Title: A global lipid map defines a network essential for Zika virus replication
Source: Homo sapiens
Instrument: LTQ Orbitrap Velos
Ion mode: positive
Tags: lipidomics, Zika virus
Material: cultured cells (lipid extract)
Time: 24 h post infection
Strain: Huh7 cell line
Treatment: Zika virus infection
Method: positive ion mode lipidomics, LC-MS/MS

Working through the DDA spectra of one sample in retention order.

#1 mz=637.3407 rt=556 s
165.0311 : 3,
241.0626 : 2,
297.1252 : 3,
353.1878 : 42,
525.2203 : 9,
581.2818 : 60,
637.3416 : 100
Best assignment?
No annotation.

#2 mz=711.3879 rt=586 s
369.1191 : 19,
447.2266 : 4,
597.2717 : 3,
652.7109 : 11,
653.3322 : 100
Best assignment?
Level 4: C38H47FN10O3 | [M+H]+.
Peak assignments: m/z 369.1191 C19H13N8O+ | m/z 653.3322 C36H42FN8O3+ (C2H6N2 lost)

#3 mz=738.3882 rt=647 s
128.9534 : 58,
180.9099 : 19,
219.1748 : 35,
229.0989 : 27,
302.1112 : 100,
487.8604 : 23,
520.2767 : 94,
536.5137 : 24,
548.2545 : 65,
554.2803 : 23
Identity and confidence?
Not annotated.
